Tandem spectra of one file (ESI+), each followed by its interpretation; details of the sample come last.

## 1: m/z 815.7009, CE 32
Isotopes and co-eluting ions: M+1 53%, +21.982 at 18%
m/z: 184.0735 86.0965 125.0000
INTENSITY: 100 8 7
assignment: [C5H15NO4P+] [C5H12N+] [C2H6O4P+]
-> [M+H]+ of SM 42:1;O2, C47H95N2O6P (rule-based lipid annotation). It comes off at 1036 s.

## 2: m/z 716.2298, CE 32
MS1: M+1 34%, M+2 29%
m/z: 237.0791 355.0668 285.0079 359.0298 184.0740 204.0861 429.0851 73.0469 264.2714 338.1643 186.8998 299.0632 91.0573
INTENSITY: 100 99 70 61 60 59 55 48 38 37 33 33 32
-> No confident match or formula. It comes off at 1037 s.

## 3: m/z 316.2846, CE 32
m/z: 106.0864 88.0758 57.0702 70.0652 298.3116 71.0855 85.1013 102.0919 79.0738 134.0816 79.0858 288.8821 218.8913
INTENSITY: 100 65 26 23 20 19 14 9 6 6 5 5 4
assignment: [C4H12NO2+] [C4H10NO+] [C4H9+] [C4H8N+] - [C5H11+] [C6H13+] [C5H12NO+] - [C5H12NO3+ (C13H26 lost)] - - -
-> Composition C18H38NO3+; not identified further. It comes off at 1037 s.
Candidates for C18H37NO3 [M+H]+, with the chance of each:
N,N-bis(2-hydroxyethyl)tetradecanamide, CCCCCCCCCCCCCC(=O)N(CCO)CCO: 0.25
none of these: 0.75

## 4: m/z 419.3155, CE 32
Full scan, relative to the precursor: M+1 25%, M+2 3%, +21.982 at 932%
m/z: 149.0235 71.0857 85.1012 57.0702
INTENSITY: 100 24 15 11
assignment: [C8H5O3+] [C5H11+] [C6H13+] [C4H9+]
-> Best formula C26H42O4 as [M+H]+; not identified further. It comes off at 1040 s.

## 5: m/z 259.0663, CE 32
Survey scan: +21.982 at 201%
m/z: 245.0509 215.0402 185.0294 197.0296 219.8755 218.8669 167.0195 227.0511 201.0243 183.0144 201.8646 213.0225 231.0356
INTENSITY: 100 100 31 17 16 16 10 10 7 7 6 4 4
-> Unassigned. It comes off at 1043 s.

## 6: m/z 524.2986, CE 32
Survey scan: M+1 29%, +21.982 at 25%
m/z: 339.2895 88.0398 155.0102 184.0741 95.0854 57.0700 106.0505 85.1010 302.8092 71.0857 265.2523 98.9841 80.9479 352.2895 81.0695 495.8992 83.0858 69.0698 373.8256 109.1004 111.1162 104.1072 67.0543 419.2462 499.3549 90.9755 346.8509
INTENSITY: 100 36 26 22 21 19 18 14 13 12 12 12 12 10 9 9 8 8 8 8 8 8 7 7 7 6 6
assignment: [C21H39O3+ (C3H8NO6P lost)] [C3H6NO2+] [C3H8O5P+] [C5H15NO4P+] [C7H11+] [C4H9+] [C3H8NO3+] [C6H13+] - [C5H11+] [C18H33O+] [H4O4P+] - - [C6H9+] - [C6H11+] [C5H9+] - [C8H13+] [C8H15+] [C5H14NO+] [C5H7+] - - - -
-> Likely formula C24H46NO9P ([M+H]+, ion C24H47NO9P+). Class: Glycerophospholipids. It comes off at 1044 s.

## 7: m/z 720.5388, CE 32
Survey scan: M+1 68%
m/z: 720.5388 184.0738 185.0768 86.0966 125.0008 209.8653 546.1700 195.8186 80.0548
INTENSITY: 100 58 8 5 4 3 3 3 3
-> No confident match or formula. It comes off at 1049 s.

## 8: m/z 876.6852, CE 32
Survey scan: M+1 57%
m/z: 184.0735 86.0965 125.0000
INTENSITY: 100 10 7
assignment: [C5H15NO4P+] [C5H12N+] [C2H6O4P+]
-> [M+H]+ of PC O-44:6, C52H94NO7P (rule-based lipid annotation). It comes off at 1049 s.

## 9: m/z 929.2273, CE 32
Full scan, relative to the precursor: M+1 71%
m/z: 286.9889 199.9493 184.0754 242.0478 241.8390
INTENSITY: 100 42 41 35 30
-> Unassigned. It comes off at 1049 s.

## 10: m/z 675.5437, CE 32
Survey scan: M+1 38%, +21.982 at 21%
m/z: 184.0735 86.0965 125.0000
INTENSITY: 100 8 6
assignment: [C5H15NO4P+] [C5H12N+] [C2H6O4P+]
-> SM 32:1;O2, C37H75N2O6P, [M+H]+; sphingomyelin by its class-specific fragments. It comes off at 1050 s.

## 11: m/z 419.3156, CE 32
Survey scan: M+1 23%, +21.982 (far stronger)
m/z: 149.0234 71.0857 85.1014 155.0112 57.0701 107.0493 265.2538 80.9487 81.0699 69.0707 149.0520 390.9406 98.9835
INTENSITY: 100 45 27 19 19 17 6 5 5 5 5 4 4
assignment: [C8H5O3+] [C5H11+] [C6H13+] - [C4H9+] [C7H7O+] [C18H33O+ (C8H10O3 lost)] - [C6H9+] [C5H9+] - - -
-> Ion C26H43O4+; neutral C26H42O4, RDBE 6; structure open. It comes off at 1050 s.

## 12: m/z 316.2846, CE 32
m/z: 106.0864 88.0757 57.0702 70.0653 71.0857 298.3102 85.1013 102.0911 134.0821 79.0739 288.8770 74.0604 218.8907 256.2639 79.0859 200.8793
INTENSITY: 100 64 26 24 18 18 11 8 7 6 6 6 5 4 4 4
assignment: [C4H12NO2+] [C4H10NO+] [C4H9+] [C4H8N+] [C5H11+] - [C6H13+] [C5H12NO+] [C5H12NO3+ (C13H26 lost)] - - [C3H8NO+] - [C16H34NO+ (C2H4O2 lost)] - -
-> Composition C18H38NO3+; not identified further. It comes off at 1050 s.
Candidates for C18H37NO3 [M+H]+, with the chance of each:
N,N-bis(2-hydroxyethyl)tetradecanamide, CCCCCCCCCCCCCC(=O)N(CCO)CCO: 0.25
none of these: 0.75

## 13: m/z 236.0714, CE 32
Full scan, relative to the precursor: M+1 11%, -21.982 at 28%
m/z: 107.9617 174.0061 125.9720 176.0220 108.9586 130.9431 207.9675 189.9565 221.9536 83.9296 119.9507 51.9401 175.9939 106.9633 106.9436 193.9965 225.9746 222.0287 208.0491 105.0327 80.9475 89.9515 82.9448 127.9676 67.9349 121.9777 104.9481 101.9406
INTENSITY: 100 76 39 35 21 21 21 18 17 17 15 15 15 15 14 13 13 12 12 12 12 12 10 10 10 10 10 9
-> Unknown. It comes off at 1052 s.

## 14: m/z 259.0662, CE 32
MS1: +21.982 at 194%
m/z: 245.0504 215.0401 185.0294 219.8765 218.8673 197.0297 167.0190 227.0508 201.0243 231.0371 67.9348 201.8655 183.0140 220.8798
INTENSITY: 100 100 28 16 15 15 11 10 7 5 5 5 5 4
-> Unknown. It comes off at 1052 s.

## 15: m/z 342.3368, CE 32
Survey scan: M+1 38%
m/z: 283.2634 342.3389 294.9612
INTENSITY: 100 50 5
assignment: [C18H35O2+ (C3H9N lost)] [C21H44NO2+ precursor] -
-> Likely formula C21H44NO2 ([M]+, ion C21H44NO2+). Class: Organonitrogen compounds. It comes off at 1052 s.
Candidates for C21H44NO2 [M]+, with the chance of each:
hexadecanoylcholine, CCCCCCCCCCCCCCCC(=O)OCC[N+](C)(C)C: 0.53
none of these: 0.47

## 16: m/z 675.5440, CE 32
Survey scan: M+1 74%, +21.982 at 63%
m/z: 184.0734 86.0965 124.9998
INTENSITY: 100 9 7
assignment: [C5H15NO4P+] [C5H12N+] [C2H6O4P+]
-> sphingomyelin; SM 32:1;O2; C37H75N2O6P; [M+H]+. It comes off at 1053 s.

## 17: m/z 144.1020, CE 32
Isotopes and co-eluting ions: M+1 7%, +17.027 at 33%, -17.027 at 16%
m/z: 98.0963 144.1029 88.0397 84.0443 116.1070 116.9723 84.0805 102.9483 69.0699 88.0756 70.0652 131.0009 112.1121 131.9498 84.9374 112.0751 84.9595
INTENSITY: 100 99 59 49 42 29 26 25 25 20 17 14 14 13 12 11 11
assignment: [C6H12N+ (CH2O2 lost)] [C7H14NO2+ precursor] [C3H6NO2+ (C4H8 lost)] [C4H6NO+ (C3H8O lost)] [C6H14NO+ (CO lost)] - [C5H10N+ (C2H4O2 lost)] - [C5H9+ (C2H5NO2 lost)] [C4H10NO+ (C3H4O lost)] [C4H8N+ (C3H6O2 lost)] - - - - [C6H10NO+ (CH4O lost)] -
-> Composition C7H14NO2+; not identified further. Class: Carboxylic acids and derivatives. It comes off at 1054 s.

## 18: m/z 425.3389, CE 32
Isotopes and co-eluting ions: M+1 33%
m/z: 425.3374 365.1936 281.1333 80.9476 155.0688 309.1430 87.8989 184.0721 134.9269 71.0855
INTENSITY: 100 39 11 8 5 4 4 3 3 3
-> Unassigned. It comes off at 1055 s.

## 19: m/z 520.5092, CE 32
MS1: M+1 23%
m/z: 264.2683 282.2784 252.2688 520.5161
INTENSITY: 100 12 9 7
assignment: [C18H34N+] [C18H36NO+] [C17H34N+] -
-> Composition C34H66NO2+; not identified further. Class: Sphingolipids. It comes off at 1055 s.

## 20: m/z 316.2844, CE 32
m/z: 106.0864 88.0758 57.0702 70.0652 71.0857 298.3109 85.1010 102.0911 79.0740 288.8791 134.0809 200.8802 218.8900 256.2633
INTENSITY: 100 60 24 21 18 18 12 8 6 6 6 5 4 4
assignment: [C4H12NO2+] [C4H10NO+] [C4H9+] [C4H8N+] [C5H11+] - [C6H13+] [C5H12NO+] - - [C5H12NO3+ (C13H26 lost)] - - [C16H34NO+ (C2H4O2 lost)]
-> Composition C18H38NO3+; not identified further. It comes off at 1055 s.
Candidates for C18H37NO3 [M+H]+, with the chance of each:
N,N-bis(2-hydroxyethyl)tetradecanamide, CCCCCCCCCCCCCC(=O)N(CCO)CCO: 0.25
none of these: 0.75

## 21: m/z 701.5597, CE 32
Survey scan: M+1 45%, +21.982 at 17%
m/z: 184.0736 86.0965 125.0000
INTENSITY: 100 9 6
assignment: [C5H15NO4P+] [C5H12N+] [C2H6O4P+]
-> Lipid: SM 34:2;O2 (C39H77N2O6P, [M+H]+). It comes off at 1056 s.

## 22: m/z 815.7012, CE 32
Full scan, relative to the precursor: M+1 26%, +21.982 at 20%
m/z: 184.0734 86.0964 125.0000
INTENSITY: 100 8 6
assignment: [C5H15NO4P+] [C5H12N+] [C2H6O4P+]
-> Lipid: SM 42:1;O2 (C47H95N2O6P, [M+H]+). It comes off at 1060 s.

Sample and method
Instrument: Thermo Q Exactive HF-X Orbitrap
Run type: pooled QC
Sample: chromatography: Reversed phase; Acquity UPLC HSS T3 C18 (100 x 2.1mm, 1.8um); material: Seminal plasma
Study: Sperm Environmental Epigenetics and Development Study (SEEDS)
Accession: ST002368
